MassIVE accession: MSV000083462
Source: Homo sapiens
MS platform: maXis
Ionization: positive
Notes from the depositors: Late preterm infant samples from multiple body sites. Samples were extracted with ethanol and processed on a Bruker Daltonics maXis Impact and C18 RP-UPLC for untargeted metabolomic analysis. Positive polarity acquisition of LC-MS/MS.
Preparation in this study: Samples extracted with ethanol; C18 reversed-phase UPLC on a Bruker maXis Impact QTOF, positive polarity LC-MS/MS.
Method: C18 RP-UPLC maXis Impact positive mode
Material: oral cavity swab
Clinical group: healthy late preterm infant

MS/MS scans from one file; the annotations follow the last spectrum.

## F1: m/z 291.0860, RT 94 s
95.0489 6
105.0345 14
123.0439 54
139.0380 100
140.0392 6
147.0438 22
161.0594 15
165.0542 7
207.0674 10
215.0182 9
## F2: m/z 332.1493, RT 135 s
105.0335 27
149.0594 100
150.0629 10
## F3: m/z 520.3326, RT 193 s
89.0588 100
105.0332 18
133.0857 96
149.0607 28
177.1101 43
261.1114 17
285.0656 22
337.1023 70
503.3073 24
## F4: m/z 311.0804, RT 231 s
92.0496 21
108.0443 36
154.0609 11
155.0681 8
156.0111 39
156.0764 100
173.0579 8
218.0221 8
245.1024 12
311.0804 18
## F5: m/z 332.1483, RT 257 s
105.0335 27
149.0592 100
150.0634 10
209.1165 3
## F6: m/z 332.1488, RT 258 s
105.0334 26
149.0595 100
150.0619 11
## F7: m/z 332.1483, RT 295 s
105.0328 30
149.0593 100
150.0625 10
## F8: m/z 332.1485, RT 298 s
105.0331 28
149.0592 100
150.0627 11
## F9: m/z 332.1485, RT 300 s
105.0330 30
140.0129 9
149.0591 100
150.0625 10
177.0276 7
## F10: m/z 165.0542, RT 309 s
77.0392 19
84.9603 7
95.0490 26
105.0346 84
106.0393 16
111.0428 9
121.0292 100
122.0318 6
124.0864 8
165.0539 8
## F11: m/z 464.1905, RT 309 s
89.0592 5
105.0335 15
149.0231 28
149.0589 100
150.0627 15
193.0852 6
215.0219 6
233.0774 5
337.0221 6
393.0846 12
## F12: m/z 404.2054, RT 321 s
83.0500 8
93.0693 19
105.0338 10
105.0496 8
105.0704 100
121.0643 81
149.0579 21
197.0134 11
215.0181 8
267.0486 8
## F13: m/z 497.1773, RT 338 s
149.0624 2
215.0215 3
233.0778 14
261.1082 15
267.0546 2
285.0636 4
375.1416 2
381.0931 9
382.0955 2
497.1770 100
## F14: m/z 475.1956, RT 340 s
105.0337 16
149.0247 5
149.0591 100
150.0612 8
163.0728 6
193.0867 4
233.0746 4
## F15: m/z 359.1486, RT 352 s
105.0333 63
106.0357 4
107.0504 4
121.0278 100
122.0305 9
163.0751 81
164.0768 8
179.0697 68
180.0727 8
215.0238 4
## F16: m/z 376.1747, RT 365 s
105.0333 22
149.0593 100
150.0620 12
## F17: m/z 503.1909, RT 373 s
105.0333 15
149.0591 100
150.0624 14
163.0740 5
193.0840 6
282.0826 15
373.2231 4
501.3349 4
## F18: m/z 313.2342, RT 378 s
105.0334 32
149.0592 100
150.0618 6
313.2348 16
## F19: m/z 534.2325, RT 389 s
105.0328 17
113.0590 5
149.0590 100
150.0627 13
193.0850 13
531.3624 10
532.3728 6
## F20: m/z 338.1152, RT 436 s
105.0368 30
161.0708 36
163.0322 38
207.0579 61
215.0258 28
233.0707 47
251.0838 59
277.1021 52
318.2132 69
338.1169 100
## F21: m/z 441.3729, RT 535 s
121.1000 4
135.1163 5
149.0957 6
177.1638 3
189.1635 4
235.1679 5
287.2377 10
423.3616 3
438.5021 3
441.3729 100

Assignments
F1 (291.0860): Main product ions: 161.0594 C10H9O2+, 147.0438 C9H7O2+, 139.0380 C7H7O3+, 123.0439 C7H7O2+. epicatechin, C15H14O6, [M+H]+, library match (level 2). SMILES Oc1cc(O)c2c(c1)OC(c1ccc(O)c(O)c1)C(O)C2 The isomer 3`,4,4`,5,7-Pentahydroxyflavan (Oc1cc(O)c2c(c1)OC(c1ccc(O)c(O)c1)CC2O) fits about as well.
F2 (332.1493): [M+NH4]+ of C18H18O5: Diethylene glycol dibenzoate, O=C(OCCOCCOC(=O)c1ccccc1)c1ccccc1.
Chance of each structure for C18H18O5 [M+NH4]+: 0.97 Diethylene glycol dibenzoate, O=C(OCCOCCOC(=O)c1ccccc1)c1ccccc1 | 0.03 other
F3 (520.3326): Fragments: 503.3073 C22H47O12+, 261.1114 C15H17O4+, 149.0607 C9H9O2+, 133.0857 C6H13O3+, 105.0332 C7H5O+, 89.0588 C4H9O2+. [M+NH4]+ of C22H46O12: undecaethylene glycol, OCCOCCOCCOCCOCCOCCOCCOCCOCCOCCOCCO.
Chance of each structure for C22H46O12 [M+NH4]+: 0.92 undecaethylene glycol, OCCOCCOCCOCCOCCOCCOCCOCCOCCOCCOCCO | 0.08 other
F4 (311.0804): The ion is C12H15N4O4S+.
F5 (332.1483): Peaks explained: 149.0592 C9H9O2+, 105.0335 C7H5O+. [M+NH4]+ of C18H18O5: Diethylene glycol dibenzoate, O=C(OCCOCCOC(=O)c1ccccc1)c1ccccc1.
Chance of each structure for C18H18O5 [M+NH4]+: 0.97 Diethylene glycol dibenzoate, O=C(OCCOCCOC(=O)c1ccccc1)c1ccccc1 | 0.03 other
F6 (332.1488): [M+NH4]+ of C18H18O5: Diethylene glycol dibenzoate, O=C(OCCOCCOC(=O)c1ccccc1)c1ccccc1.
Chance of each structure for C18H18O5 [M+NH4]+: 0.97 Diethylene glycol dibenzoate, O=C(OCCOCCOC(=O)c1ccccc1)c1ccccc1 | 0.03 other
F7 (332.1483): Main product ions: 149.0593 C9H9O2+, 105.0328 C7H5O+. [M+NH4]+ of C18H18O5: Diethylene glycol dibenzoate, O=C(OCCOCCOC(=O)c1ccccc1)c1ccccc1.
Chance of each structure for C18H18O5 [M+NH4]+: 0.97 Diethylene glycol dibenzoate, O=C(OCCOCCOC(=O)c1ccccc1)c1ccccc1 | 0.03 other
F8 (332.1485): Assigned ions: 149.0592 C9H9O2+, 105.0331 C7H5O+. [M+NH4]+ of C18H18O5: Diethylene glycol dibenzoate, O=C(OCCOCCOC(=O)c1ccccc1)c1ccccc1. Likely class: Benzene and substituted derivatives.
Chance of each structure for C18H18O5 [M+NH4]+: 0.97 Diethylene glycol dibenzoate, O=C(OCCOCCOC(=O)c1ccccc1)c1ccccc1 | 0.03 other
F9 (332.1485): [M+NH4]+ of C18H18O5: Diethylene glycol dibenzoate, O=C(OCCOCCOC(=O)c1ccccc1)c1ccccc1.
Chance of each structure for C18H18O5 [M+NH4]+: 0.96 Diethylene glycol dibenzoate, O=C(OCCOCCOC(=O)c1ccccc1)c1ccccc1 | 0.04 other
F10 (165.0542): The ion is C9H9O3+.
F11 (464.1905): Peaks explained: 193.0852 C11H13O3+, 149.0589 C9H9O2+, 149.0231 C8H5O3+, 105.0335 C7H5O+, 89.0592 C4H9O2+. Ion C23H30NO9+, likely [M+NH4]+ of C23H26O9; structure open. Likely class: Benzene and substituted derivatives.
Chance of each structure for C23H26O9 [M+NH4]+: 0.23 O=C(OCCOCCOC(=O)c1ccccc1C(=O)OCCOCCO)c1ccccc1 (in silico) | 0.77 other
F12 (404.2054): Ion C22H30NO6+, likely [M+NH4]+ of C22H26O6; structure open.
Chance of each structure for C22H26O6 [M+NH4]+: 0.46 Cc1ccc(C2OC3COC(c4ccc(C)cc4)OC3C(C(O)CO)O2)cc1 | 0.08 Cc1ccc(C2OCC(C(O)C(O)C3COC(c4ccc(C)cc4)O3)O2)cc1 | 0.05 Cc1ccccc1C1OC2COC(c3ccccc3C)OC2C(C(O)CO)O1 | 0.05 Cc1ccc(C2OCC(C3OC(c4ccc(C)cc4)OC3C(O)CO)O2)cc1 | 0.36 other
F13 (497.1773): Ion C25H30NaO9+, likely [M+Na]+ of C25H30O9; structure open.
F14 (475.1956): The ion is C25H31O9+. Likely class: Benzene and substituted derivatives. Another ion of the same compound would help confirm this.
F15 (359.1486): Fragment formulas: 179.0697 C10H11O3+, 163.0751 C10H11O2+, 121.0278 C7H5O2+. Ion C20H23O6+, likely [M+H]+ of C20H22O6; structure open.
F16 (376.1747): Peaks explained: 149.0593 C9H9O2+, 105.0333 C7H5O+. [M+NH4]+ of C20H22O6: Triethylene glycol dibenzoate, O=C(OCCOCCOCCOC(=O)c1ccccc1)c1ccccc1.
Chance of each structure for C20H22O6 [M+NH4]+: 0.97 Triethylene glycol dibenzoate, O=C(OCCOCCOCCOC(=O)c1ccccc1)c1ccccc1 | 0.03 other
F17 (503.1909): Peaks explained: 149.0591 C9H9O2+, 105.0333 C7H5O+. Ion C26H31O10+, likely [M+H]+ of C26H30O10; structure open.
Chance of each structure for C26H30O10 [M+H]+: 0.22 O=C(CCC(=O)OCCOCCOC(=O)c1ccccc1)OCCOCCOC(=O)c1ccccc1 (in silico) | 0.78 other
F18 (313.2342): Unassigned.
F19 (534.2325): Fragments: 149.0590 C9H9O2+, 105.0328 C7H5O+. Ion C27H36NO10+, likely [M+NH4]+ of C27H32O10; structure open.
Chance of each structure for C27H32O10 [M+NH4]+: 0.17 O=C(CCCC(=O)OCCOCCOC(=O)c1ccccc1)OCCOCCOC(=O)c1ccccc1 (in silico) | 0.03 CC(CC(=O)OCCOCCOC(=O)c1ccccc1)C(=O)OCCOCCOC(=O)c1ccccc1 (in silico) | 0.80 other
F20 (338.1152): Unassigned.
F21 (441.3729): Formula C30H48O2, ion [M+H]+. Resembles 11-oxo-alpha-amyrin (C12C3=CC(=O)C4C5(C)CCC(O)C(C)(C)C5CCC4(C)C3(C)CCC1(C)CCC(C)C2C) but not peak for peak; possibly an isomer.
